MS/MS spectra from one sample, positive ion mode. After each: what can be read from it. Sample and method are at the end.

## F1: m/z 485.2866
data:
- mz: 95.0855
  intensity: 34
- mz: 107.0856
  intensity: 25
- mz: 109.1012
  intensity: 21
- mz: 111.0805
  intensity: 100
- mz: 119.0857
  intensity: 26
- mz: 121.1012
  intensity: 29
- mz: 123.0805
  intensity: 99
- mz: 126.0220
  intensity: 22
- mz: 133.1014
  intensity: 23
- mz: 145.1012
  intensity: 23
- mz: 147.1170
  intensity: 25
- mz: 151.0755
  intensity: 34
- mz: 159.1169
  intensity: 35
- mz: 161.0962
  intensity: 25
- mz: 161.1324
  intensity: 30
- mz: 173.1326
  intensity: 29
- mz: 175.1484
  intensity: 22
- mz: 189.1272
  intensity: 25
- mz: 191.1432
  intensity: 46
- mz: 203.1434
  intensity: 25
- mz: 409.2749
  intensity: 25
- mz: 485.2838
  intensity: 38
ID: Ion formula C29H41O6+; adduct and structure open. RT = 4.6 min.
Peak assignments: 95.0855 = C7H11+; 107.0856 = C8H11+; 109.1012 = C8H13+; 111.0805 = C7H11O+; 119.0857 = C9H11+; 123.0805 = C8H11O+; 133.1014 = C10H13+; 145.1012 = C11H13+; 147.1170 = C11H15+; 151.0755 = C9H11O2+; 159.1169 = C12H15+; 161.0962 = C11H13O+; 161.1324 = C12H17+; 173.1326 = C13H17+; 175.1484 = C13H19+; 189.1272 = C13H17O+; 191.1432 = C13H19O+; 203.1434 = C14H19O+; 409.2749 = C27H37O3+ (loss of C2H4O3)

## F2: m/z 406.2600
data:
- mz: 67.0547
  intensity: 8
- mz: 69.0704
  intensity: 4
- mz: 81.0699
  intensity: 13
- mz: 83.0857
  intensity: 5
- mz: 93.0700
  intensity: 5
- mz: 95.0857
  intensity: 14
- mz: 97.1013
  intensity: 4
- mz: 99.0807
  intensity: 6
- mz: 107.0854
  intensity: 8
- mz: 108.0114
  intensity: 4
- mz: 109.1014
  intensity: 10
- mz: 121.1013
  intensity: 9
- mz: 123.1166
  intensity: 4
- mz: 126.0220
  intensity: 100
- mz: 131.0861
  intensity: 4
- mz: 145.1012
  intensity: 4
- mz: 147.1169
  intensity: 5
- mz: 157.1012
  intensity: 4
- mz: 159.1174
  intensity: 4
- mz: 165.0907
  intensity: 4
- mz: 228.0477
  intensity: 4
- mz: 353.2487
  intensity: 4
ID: C20H40NO5S+; most likely C20H39NO5S as [M+H]+. No structure assigned. Likely class: Fatty Acyls. RT = 4.5 min.
Peak assignments: 67.0547 = C5H7+; 69.0704 = C5H9+; 81.0699 = C6H9+; 83.0857 = C6H11+; 93.0700 = C7H9+; 95.0857 = C7H11+; 97.1013 = C7H13+; 99.0807 = C6H11O+; 107.0854 = C8H11+; 108.0114 = C2H6NO2S+; 109.1014 = C8H13+; 126.0220 = C2H8NO3S+; 145.1012 = C11H13+; 147.1169 = C11H15+; 157.1012 = C12H13+; 159.1174 = C12H15+; 165.0907 = C10H13O2+

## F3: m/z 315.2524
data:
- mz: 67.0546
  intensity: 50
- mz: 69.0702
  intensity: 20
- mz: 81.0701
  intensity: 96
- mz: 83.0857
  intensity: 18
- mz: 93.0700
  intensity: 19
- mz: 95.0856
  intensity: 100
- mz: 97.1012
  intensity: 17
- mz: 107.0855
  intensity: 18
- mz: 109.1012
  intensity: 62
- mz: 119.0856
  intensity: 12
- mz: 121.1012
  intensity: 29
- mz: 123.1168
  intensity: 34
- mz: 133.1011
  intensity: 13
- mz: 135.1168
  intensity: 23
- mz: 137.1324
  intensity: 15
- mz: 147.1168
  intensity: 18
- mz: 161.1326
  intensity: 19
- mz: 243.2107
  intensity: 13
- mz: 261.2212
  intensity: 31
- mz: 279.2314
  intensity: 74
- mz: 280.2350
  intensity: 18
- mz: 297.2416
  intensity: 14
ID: C18H35O4+; most likely C18H34O4 as [M+H]+. No structure assigned. RT = 4.7 min.
Peak assignments: 67.0546 = C5H7+; 69.0702 = C5H9+; 81.0701 = C6H9+; 83.0857 = C6H11+; 93.0700 = C7H9+; 95.0856 = C7H11+; 97.1012 = C7H13+; 107.0855 = C8H11+; 109.1012 = C8H13+; 119.0856 = C9H11+; 123.1168 = C9H15+; 133.1011 = C10H13+; 135.1168 = C10H15+; 137.1324 = C10H17+; 147.1168 = C11H15+; 161.1326 = C12H17+; 243.2107 = C18H27+ (loss of H8O4); 261.2212 = C18H29O+ (loss of 3 H2O); 279.2314 = C18H31O2+ (loss of 2 H2O); 297.2416 = C18H33O3+ (loss of H2O)
Chance of each structure for C18H34O4 [M+H]+: 18-hydroxy-(9,10)-epoxy-octadecanoate, O=C(O)CCCCCCCC1OC1CCCCCCCCO 0.10; something else 0.90

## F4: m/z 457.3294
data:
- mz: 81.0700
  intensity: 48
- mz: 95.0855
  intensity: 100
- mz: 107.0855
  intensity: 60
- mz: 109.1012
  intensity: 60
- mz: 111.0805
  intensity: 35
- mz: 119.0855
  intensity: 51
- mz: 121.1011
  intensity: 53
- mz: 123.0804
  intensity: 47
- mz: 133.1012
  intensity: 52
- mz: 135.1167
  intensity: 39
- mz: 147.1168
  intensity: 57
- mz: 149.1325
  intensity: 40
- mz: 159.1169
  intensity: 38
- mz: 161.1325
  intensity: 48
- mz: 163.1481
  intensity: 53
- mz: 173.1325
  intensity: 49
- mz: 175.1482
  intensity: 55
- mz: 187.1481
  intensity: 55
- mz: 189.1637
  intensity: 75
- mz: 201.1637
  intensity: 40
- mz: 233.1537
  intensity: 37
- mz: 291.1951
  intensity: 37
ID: Level 3: related to the [M+H]+ ion of a known compound, CC(=CCCC(C)C1CCC2(C)C3=CCC4C(C)(C)C(=O)CCC4(C)C3CCC12C)C(=O)O, with +O -CH2 (+1.9793 Da). Ion C29H45O4+, neutral C29H44O4. Treat the relationship as a lead only. RT = 4.7 min.
Peak assignments: 81.0700 = C6H9+; 95.0855 = C7H11+; 107.0855 = C8H11+; 109.1012 = C8H13+; 111.0805 = C7H11O+; 119.0855 = C9H11+; 123.0804 = C8H11O+; 133.1012 = C10H13+; 135.1167 = C10H15+; 147.1168 = C11H15+; 149.1325 = C11H17+; 159.1169 = C12H15+; 161.1325 = C12H17+; 163.1481 = C12H19+; 173.1325 = C13H17+; 175.1482 = C13H19+; 187.1481 = C14H19+; 189.1637 = C14H21+; 201.1637 = C15H21+

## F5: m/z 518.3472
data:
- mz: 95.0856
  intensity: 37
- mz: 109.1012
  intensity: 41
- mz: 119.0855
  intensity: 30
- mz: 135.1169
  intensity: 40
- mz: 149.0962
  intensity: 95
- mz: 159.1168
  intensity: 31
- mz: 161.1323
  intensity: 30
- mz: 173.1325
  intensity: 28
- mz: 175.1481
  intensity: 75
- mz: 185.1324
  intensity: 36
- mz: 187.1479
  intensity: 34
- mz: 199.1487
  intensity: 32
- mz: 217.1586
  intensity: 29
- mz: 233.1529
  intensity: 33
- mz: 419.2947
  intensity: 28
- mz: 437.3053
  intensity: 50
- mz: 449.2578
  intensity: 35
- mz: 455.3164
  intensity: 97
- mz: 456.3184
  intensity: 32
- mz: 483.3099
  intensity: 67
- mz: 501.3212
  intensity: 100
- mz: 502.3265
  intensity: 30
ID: C30H48NO6+; most likely C30H44O6 as [M+NH4]+. No structure assigned. RT = 4.7 min.
Peak assignments: 95.0856 = C7H11+; 109.1012 = C8H13+; 119.0855 = C9H11+; 135.1169 = C10H15+; 149.0962 = C10H13O+; 159.1168 = C12H15+; 161.1323 = C12H17+; 173.1325 = C13H17+; 175.1481 = C13H19+; 185.1324 = C14H17+; 187.1479 = C14H19+; 199.1487 = C15H19+; 217.1586 = C15H21O+; 233.1529 = C15H21O2+; 419.2947 = C29H39O2+ (loss of CH9NO4); 437.3053 = C29H41O3+ (loss of CH7NO3); 455.3164 = C29H43O4+ (loss of CH5NO2); 483.3099 = C30H43O5+ (loss of H2O + NH3); 501.3212 = C30H45O6+ (loss of NH3)

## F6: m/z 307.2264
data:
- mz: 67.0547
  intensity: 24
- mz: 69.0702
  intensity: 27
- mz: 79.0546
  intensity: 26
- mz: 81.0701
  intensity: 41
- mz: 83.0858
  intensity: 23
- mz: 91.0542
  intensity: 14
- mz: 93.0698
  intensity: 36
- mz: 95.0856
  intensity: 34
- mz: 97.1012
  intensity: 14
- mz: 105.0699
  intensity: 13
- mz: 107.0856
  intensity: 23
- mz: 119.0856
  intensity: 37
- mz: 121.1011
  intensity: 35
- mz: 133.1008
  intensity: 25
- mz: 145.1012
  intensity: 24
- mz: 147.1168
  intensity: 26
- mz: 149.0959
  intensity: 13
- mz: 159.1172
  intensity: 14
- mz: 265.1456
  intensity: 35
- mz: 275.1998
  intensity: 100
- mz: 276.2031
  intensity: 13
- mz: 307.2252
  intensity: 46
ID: Ion formula C19H31O3+; adduct and structure open. RT = 4.8 min.
Peak assignments: 67.0547 = C5H7+; 69.0702 = C5H9+; 79.0546 = C6H7+; 81.0701 = C6H9+; 83.0858 = C6H11+; 91.0542 = C7H7+; 93.0698 = C7H9+; 95.0856 = C7H11+; 97.1012 = C7H13+; 105.0699 = C8H9+; 107.0856 = C8H11+; 119.0856 = C9H11+; 133.1008 = C10H13+; 145.1012 = C11H13+; 147.1168 = C11H15+; 149.0959 = C10H13O+; 159.1172 = C12H15+; 275.1998 = C18H27O2+ (loss of CH4O); 307.2252 = C19H31O3+ precursor
Chance of each structure for C19H30O3 [M+H]+: CCC=CCC1C(=O)C=CC1CCCCCCCC(=O)OC 0.10; something else 0.90

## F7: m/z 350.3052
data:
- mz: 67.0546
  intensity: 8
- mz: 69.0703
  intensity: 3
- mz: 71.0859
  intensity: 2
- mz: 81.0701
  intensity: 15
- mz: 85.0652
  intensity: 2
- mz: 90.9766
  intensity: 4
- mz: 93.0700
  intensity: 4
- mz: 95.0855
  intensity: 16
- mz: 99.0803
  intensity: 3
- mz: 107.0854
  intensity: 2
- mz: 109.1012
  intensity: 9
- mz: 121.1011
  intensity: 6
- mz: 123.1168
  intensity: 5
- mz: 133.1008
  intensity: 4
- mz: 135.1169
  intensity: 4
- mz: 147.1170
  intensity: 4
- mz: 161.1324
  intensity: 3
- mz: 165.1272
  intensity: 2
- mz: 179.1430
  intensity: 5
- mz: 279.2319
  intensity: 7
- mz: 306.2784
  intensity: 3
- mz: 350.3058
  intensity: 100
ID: Ion formula C22H40NO2+; adduct and structure open. RT = 4.6 min.
Peak assignments: 67.0546 = C5H7+; 69.0703 = C5H9+; 71.0859 = C5H11+; 81.0701 = C6H9+; 85.0652 = C5H9O+; 93.0700 = C7H9+; 95.0855 = C7H11+; 99.0803 = C6H11O+; 107.0854 = C8H11+; 109.1012 = C8H13+; 123.1168 = C9H15+; 133.1008 = C10H13+; 135.1169 = C10H15+; 147.1170 = C11H15+; 161.1324 = C12H17+; 165.1272 = C11H17O+; 179.1430 = C12H19O+; 279.2319 = C18H31O2+ (loss of C4H9N); 306.2784 = C20H36NO+ (loss of C2H4O); 350.3058 = C22H40NO2+ precursor

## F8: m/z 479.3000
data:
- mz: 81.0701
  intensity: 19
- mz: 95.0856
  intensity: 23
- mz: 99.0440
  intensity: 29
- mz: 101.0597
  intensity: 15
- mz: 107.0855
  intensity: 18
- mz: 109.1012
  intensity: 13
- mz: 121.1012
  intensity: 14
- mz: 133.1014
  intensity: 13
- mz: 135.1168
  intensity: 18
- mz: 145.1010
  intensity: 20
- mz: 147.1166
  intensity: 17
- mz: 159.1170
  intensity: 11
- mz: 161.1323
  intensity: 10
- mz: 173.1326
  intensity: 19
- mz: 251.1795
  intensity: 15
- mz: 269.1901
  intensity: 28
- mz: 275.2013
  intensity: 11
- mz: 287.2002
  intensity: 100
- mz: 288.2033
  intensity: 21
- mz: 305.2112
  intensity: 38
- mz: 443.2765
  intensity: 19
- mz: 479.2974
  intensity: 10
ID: C27H43O7+; most likely C27H42O7 as [M+H]+. No structure assigned. Likely class: Steroids and steroid derivatives. RT = 4.5 min.
Peak assignments: 81.0701 = C6H9+; 95.0856 = C7H11+; 99.0440 = C5H7O2+; 101.0597 = C5H9O2+; 107.0855 = C8H11+; 109.1012 = C8H13+; 133.1014 = C10H13+; 135.1168 = C10H15+; 145.1010 = C11H13+; 147.1166 = C11H15+; 159.1170 = C12H15+; 161.1323 = C12H17+; 173.1326 = C13H17+; 251.1795 = C19H23+; 269.1901 = C19H25O+; 275.2013 = C18H27O2+; 287.2002 = C19H27O2+; 305.2112 = C19H29O3+; 443.2765 = C27H39O5+ (loss of 2 H2O); 479.2974 = C27H43O7+ precursor

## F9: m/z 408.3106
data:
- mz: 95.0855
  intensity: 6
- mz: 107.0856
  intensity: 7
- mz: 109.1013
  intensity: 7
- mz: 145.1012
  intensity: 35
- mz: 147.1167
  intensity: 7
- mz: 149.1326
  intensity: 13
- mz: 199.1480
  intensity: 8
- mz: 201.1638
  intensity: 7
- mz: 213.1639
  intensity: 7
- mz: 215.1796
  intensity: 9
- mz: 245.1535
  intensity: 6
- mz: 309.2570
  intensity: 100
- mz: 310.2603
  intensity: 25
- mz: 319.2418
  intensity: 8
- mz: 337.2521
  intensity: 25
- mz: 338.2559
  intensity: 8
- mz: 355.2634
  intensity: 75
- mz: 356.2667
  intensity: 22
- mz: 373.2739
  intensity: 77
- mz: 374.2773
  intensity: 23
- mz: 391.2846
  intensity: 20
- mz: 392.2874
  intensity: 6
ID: Tentative: 12-Ketolithocholic acid (C24H38O4, [M+NH4]+), CC(CCC(=O)O)C1CCC2C3CCC4CC(O)CCC4(C)C3CC(=O)C12C, or a close isomer. Compound class: Lipids and lipid-like molecules > Steroids and steroid derivatives. RT = 4.7 min.
Peak assignments: 95.0855 = C7H11+; 107.0856 = C8H11+; 109.1013 = C8H13+; 145.1012 = C11H13+; 147.1167 = C11H15+; 149.1326 = C11H17+; 199.1480 = C15H19+; 201.1638 = C15H21+; 213.1639 = C16H21+; 215.1796 = C16H23+; 309.2570 = C23H33+ (loss of CH9NO4); 337.2521 = C24H33O+ (loss of H9NO3); 355.2634 = C24H35O2+ (loss of 2 H2O + NH3); 373.2739 = C24H37O3+ (loss of H2O + NH3); 391.2846 = C24H39O4+ (loss of NH3)

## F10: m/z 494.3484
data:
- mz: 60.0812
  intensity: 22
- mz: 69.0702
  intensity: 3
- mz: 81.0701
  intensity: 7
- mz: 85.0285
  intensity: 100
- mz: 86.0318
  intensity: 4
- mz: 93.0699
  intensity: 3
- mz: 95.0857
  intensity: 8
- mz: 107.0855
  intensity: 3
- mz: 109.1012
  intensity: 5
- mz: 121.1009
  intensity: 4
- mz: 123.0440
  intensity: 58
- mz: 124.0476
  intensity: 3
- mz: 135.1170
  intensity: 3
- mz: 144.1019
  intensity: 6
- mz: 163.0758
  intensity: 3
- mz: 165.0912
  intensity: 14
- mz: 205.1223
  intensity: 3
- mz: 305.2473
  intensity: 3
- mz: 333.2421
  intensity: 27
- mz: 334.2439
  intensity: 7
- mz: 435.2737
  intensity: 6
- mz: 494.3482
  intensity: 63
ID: Lipid: CAR 21:4;O2 (C28H47NO6, [M+H]+). Only the carbons, unsaturation and extra oxygens of the chain are known. RT = 4.6 min.
Peak assignments: 60.0812 = C3H10N+; 81.0701 = C6H9+; 85.0285 = C4H5O2+; 95.0857 = C7H11+; 109.1012 = C8H13+; 123.0440 = C7H7O2+; 144.1019 = C7H14NO2+; 165.0912 = C10H13O2+; 333.2421 = C21H33O3+; 435.2737 = C25H39O6+ (loss of C3H9N); 494.3482 = C28H48NO6+ precursor

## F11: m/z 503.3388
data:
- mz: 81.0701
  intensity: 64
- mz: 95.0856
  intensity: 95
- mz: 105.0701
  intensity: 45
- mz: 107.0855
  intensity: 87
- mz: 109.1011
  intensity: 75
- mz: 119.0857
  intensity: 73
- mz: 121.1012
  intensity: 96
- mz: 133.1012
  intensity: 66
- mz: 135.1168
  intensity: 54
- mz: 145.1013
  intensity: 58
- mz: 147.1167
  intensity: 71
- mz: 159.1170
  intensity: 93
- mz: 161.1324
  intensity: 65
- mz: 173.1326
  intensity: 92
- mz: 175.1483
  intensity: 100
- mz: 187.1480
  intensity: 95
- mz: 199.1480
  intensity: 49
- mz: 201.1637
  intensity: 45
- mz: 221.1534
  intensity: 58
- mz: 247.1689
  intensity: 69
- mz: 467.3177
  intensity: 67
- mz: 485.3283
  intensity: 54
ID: C30H47O6+; most likely C30H46O6 as [M+H]+. No structure assigned. RT = 4.5 min.
Peak assignments: 81.0701 = C6H9+; 95.0856 = C7H11+; 105.0701 = C8H9+; 107.0855 = C8H11+; 109.1011 = C8H13+; 119.0857 = C9H11+; 133.1012 = C10H13+; 135.1168 = C10H15+; 145.1013 = C11H13+; 147.1167 = C11H15+; 159.1170 = C12H15+; 161.1324 = C12H17+; 173.1326 = C13H17+; 175.1483 = C13H19+; 187.1480 = C14H19+; 199.1480 = C15H19+; 201.1637 = C15H21+; 221.1534 = C14H21O2+; 247.1689 = C16H23O2+; 467.3177 = C30H43O4+ (loss of 2 H2O); 485.3283 = C30H45O5+ (loss of H2O)

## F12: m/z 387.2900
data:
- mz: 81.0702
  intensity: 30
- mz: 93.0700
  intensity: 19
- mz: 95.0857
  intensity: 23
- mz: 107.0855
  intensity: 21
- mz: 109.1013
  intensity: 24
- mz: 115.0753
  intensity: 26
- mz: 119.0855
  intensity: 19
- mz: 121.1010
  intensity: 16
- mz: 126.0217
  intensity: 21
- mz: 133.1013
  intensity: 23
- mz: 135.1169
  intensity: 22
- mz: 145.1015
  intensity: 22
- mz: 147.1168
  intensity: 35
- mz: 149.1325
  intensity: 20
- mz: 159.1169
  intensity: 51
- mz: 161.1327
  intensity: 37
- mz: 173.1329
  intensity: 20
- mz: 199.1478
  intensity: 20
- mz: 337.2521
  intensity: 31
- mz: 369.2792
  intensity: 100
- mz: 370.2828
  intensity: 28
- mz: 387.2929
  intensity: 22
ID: Ion formula C25H39O3+; adduct and structure open. Likely class: Steroids and steroid derivatives. RT = 4.6 min.
Peak assignments: 81.0702 = C6H9+; 93.0700 = C7H9+; 95.0857 = C7H11+; 107.0855 = C8H11+; 109.1013 = C8H13+; 115.0753 = C6H11O2+; 119.0855 = C9H11+; 133.1013 = C10H13+; 135.1169 = C10H15+; 145.1015 = C11H13+; 147.1168 = C11H15+; 149.1325 = C11H17+; 159.1169 = C12H15+; 161.1327 = C12H17+; 173.1329 = C13H17+; 199.1478 = C15H19+; 337.2521 = C24H33O+ (loss of CH6O2); 369.2792 = C25H37O2+ (loss of H2O); 387.2929 = C25H39O3+ precursor

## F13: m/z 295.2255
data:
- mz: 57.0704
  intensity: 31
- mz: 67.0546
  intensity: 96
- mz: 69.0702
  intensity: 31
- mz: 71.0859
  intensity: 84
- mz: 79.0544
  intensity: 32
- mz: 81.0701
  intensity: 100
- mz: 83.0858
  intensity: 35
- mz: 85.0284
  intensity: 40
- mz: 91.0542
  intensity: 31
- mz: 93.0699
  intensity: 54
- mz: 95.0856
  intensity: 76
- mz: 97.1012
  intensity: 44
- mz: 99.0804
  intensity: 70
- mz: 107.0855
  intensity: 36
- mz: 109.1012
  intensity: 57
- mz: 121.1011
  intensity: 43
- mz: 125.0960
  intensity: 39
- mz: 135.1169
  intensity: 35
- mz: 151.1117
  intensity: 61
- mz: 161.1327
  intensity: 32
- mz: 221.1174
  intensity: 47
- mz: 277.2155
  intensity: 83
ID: Ion formula C18H31O3+; adduct and structure open. RT = 4.8 min.
Peak assignments: 57.0704 = C4H9+; 67.0546 = C5H7+; 69.0702 = C5H9+; 71.0859 = C5H11+; 79.0544 = C6H7+; 81.0701 = C6H9+; 83.0858 = C6H11+; 85.0284 = C4H5O2+; 91.0542 = C7H7+; 93.0699 = C7H9+; 95.0856 = C7H11+; 97.1012 = C7H13+; 99.0804 = C6H11O+; 107.0855 = C8H11+; 109.1012 = C8H13+; 125.0960 = C8H13O+; 135.1169 = C10H15+; 151.1117 = C10H15O+; 161.1327 = C12H17+; 277.2155 = C18H29O2+ (loss of H2O)

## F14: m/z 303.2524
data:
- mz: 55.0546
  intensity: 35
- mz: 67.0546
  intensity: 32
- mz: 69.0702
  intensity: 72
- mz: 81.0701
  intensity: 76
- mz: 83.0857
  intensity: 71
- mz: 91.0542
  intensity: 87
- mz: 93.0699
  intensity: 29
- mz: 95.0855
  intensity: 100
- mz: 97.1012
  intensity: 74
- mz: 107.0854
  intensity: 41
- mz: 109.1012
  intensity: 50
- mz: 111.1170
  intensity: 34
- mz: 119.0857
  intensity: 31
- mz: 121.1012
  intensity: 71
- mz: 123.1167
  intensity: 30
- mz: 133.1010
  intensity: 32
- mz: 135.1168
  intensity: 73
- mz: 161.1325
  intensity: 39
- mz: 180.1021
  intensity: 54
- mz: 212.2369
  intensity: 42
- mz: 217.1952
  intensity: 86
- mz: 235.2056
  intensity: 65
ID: C17H35O4+; most likely C17H34O4 as [M+H]+. No structure assigned. Likely class: Fatty Acyls. RT = 4.7 min.
Peak assignments: 55.0546 = C4H7+; 67.0546 = C5H7+; 69.0702 = C5H9+; 81.0701 = C6H9+; 83.0857 = C6H11+; 91.0542 = C7H7+; 93.0699 = C7H9+; 95.0855 = C7H11+; 97.1012 = C7H13+; 107.0854 = C8H11+; 109.1012 = C8H13+; 111.1170 = C8H15+; 119.0857 = C9H11+; 123.1167 = C9H15+; 133.1010 = C10H13+; 135.1168 = C10H15+; 161.1325 = C12H17+; 217.1952 = C16H25+ (loss of CH10O4); 235.2056 = C16H27O+ (loss of CH8O3)
Chance of each structure for C17H34O4 [M+H]+: methyl 10,16-dihydroxyhexadecanoate, COC(=O)CCCCCCCCC(O)CCCCCCO 0.28; methyl 9,16-dihydroxyhexadecanoate, COC(=O)CCCCCCCC(O)CCCCCCCO 0.14; methyl 7,16-dihydroxyhexadecanoate, COC(=O)CCCCCC(O)CCCCCCCCCO 0.04; methyl 8,16-dihydroxyhexadecanoate, COC(=O)CCCCCCC(O)CCCCCCCCO 0.03; something else 0.51

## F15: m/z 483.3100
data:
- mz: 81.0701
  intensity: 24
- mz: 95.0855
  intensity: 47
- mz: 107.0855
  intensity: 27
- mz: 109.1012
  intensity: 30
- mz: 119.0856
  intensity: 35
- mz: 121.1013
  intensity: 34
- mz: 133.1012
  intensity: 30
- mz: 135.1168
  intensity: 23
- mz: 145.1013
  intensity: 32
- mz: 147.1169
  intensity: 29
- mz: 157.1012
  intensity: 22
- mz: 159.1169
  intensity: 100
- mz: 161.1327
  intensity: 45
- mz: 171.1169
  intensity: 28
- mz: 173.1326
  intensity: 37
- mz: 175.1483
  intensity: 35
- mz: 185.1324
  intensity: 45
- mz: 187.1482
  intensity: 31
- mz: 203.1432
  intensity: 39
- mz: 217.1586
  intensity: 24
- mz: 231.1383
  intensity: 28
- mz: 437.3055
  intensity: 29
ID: Level 3: related to the [M+H]+ ion of a known compound, C#CCOC(=O)C1(C)CCC2(C)CCC3(C)C(=C2C1)CC(=O)C1C2(C)CCC(OC(C)=O)C(C)(C)C2CCC13C, with -C5H8 (-68.0626 Da). So [M+H]+ of C30H42O5. The formula is firmer than the structure. RT = 4.7 min.
Peak assignments: 81.0701 = C6H9+; 95.0855 = C7H11+; 107.0855 = C8H11+; 109.1012 = C8H13+; 119.0856 = C9H11+; 133.1012 = C10H13+; 135.1168 = C10H15+; 145.1013 = C11H13+; 147.1169 = C11H15+; 157.1012 = C12H13+; 159.1169 = C12H15+; 161.1327 = C12H17+; 171.1169 = C13H15+; 173.1326 = C13H17+; 175.1483 = C13H19+; 185.1324 = C14H17+; 187.1482 = C14H19+; 203.1432 = C14H19O+; 217.1586 = C15H21O+

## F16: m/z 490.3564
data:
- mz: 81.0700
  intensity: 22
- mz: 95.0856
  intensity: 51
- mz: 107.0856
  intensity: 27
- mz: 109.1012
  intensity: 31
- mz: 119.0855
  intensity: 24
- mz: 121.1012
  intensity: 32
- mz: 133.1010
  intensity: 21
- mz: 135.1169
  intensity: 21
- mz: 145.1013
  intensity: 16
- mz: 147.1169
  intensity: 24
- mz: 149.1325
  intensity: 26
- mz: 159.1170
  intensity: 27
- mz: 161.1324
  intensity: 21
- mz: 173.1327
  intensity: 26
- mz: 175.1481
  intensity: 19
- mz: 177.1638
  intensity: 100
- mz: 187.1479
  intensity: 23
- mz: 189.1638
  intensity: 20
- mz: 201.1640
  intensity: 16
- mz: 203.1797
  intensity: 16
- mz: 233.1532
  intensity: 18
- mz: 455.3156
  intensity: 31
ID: C29H48NO5+; most likely C29H44O5 as [M+NH4]+. No structure assigned. RT = 4.6 min.
Peak assignments: 81.0700 = C6H9+; 95.0856 = C7H11+; 107.0856 = C8H11+; 109.1012 = C8H13+; 119.0855 = C9H11+; 133.1010 = C10H13+; 135.1169 = C10H15+; 145.1013 = C11H13+; 147.1169 = C11H15+; 149.1325 = C11H17+; 159.1170 = C12H15+; 161.1324 = C12H17+; 173.1327 = C13H17+; 175.1481 = C13H19+; 177.1638 = C13H21+; 187.1479 = C14H19+; 189.1638 = C14H21+; 201.1640 = C15H21+; 203.1797 = C15H23+; 233.1532 = C15H21O2+; 455.3156 = C29H43O4+ (loss of H2O + NH3)

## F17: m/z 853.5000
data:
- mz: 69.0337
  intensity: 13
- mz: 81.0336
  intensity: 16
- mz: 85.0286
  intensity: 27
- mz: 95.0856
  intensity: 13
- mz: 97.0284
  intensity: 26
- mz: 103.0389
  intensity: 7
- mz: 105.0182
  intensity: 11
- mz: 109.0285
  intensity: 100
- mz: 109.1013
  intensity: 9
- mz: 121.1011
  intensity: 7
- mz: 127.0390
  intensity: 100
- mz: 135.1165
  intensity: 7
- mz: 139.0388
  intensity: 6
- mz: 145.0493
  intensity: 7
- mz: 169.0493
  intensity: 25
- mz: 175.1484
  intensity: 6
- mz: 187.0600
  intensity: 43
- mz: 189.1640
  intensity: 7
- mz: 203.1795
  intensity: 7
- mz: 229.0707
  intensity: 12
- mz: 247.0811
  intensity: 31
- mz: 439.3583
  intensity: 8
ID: C45H73O15+; most likely C45H72O15 as [M+H]+. No structure assigned. RT = 4.7 min.
Peak assignments: 69.0337 = C4H5O+; 81.0336 = C5H5O+; 85.0286 = C4H5O2+; 95.0856 = C7H11+; 97.0284 = C5H5O2+; 103.0389 = C4H7O3+; 105.0182 = C3H5O4+; 109.0285 = C6H5O2+; 109.1013 = C8H13+; 127.0390 = C6H7O3+; 135.1165 = C10H15+; 139.0388 = C7H7O3+; 145.0493 = C6H9O4+; 169.0493 = C8H9O4+; 175.1484 = C13H19+; 187.0600 = C8H11O5+; 189.1640 = C14H21+; 203.1795 = C15H23+; 229.0707 = C10H13O6+; 247.0811 = C10H15O7+; 439.3583 = C30H47O2+

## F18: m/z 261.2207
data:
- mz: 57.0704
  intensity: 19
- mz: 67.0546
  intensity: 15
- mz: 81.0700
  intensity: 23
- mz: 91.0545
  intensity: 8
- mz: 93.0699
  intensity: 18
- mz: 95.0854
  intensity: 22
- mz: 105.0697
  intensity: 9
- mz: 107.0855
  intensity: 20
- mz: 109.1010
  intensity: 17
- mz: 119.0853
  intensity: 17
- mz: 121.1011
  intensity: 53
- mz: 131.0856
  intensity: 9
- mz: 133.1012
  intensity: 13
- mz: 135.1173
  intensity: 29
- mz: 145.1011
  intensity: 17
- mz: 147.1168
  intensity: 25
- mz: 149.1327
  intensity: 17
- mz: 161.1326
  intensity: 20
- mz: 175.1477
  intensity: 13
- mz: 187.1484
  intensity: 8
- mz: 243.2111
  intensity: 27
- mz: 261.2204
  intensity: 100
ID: Ion formula C18H29O+; adduct and structure open. RT = 4.7 min.
Peak assignments: 57.0704 = C4H9+; 67.0546 = C5H7+; 81.0700 = C6H9+; 91.0545 = C7H7+; 93.0699 = C7H9+; 95.0854 = C7H11+; 105.0697 = C8H9+; 107.0855 = C8H11+; 109.1010 = C8H13+; 119.0853 = C9H11+; 131.0856 = C10H11+; 133.1012 = C10H13+; 135.1173 = C10H15+; 145.1011 = C11H13+; 147.1168 = C11H15+; 149.1327 = C11H17+; 161.1326 = C12H17+; 175.1477 = C13H19+ (loss of C5H10O); 187.1484 = C14H19+ (loss of C4H10O); 243.2111 = C18H27+ (loss of H2O); 261.2204 = C18H29O+ precursor

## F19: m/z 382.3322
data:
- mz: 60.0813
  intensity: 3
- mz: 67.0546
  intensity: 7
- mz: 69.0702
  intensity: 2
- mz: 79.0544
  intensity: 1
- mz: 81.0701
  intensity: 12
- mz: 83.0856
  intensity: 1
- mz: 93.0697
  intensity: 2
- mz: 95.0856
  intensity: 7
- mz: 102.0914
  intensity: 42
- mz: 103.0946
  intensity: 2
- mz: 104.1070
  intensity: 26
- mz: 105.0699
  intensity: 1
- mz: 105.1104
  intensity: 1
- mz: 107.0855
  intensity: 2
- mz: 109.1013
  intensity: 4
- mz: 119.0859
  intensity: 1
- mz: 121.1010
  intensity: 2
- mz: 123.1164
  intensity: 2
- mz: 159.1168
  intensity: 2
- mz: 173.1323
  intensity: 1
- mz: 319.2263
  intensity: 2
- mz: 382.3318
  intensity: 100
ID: Ion formula C23H44NO3+; adduct and structure open. Likely class: Fatty Acyls. RT = 4.8 min.
Peak assignments: 60.0813 = C3H10N+; 67.0546 = C5H7+; 69.0702 = C5H9+; 81.0701 = C6H9+; 93.0697 = C7H9+; 95.0856 = C7H11+; 102.0914 = C5H12NO+; 104.1070 = C5H14NO+; 107.0855 = C8H11+; 109.1013 = C8H13+; 382.3318 = C23H44NO3+ precursor

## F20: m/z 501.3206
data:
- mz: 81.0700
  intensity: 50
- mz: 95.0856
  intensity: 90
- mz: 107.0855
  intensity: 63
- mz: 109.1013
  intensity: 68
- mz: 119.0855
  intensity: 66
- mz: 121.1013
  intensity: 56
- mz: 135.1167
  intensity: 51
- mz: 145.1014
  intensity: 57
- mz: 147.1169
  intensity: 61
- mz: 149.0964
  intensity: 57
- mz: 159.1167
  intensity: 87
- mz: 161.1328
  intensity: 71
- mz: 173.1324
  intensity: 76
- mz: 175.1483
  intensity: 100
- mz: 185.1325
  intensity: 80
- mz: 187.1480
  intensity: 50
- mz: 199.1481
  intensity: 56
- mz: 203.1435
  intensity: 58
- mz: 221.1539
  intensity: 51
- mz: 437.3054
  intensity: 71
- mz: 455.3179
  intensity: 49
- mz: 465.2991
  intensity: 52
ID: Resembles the [M+H]+ spectrum of ilexgeninA (CC1CCC2(C(=O)O)CCC3(C)C(=CCC4C5(C)CCC(O)C(C)(C(=O)O)C5CCC43C)C2C1(C)O, m/z 503.3367); the precursor differs by -H2. That gives C30H44O6 ([M+H]+). The formula is firmer than the structure. RT = 4.7 min.
Peak assignments: 81.0700 = C6H9+; 95.0856 = C7H11+; 107.0855 = C8H11+; 109.1013 = C8H13+; 119.0855 = C9H11+; 135.1167 = C10H15+; 145.1014 = C11H13+; 147.1169 = C11H15+; 159.1167 = C12H15+; 161.1328 = C12H17+; 173.1324 = C13H17+; 175.1483 = C13H19+; 185.1325 = C14H17+; 187.1480 = C14H19+; 199.1481 = C15H19+; 221.1539 = C14H21O2+; 437.3054 = C29H41O3+ (loss of CH2O2 + H2O); 465.2991 = C30H41O4+ (loss of 2 H2O)

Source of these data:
Sample origin: Mus musculus
MS platform: Q Exactive
Preparation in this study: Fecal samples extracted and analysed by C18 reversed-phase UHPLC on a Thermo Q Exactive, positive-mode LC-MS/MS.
Run details: material: feces; method: C18 RP UHPLC, Q Exactive, positive mode; time: before sleep disruption; strain: C57BL/6N; treatment: sleep disruption; latitude and longitude as deposited: 42.06 N, 87.67 W; medium: regular chow diet
Dataset: ONR MouseStudy
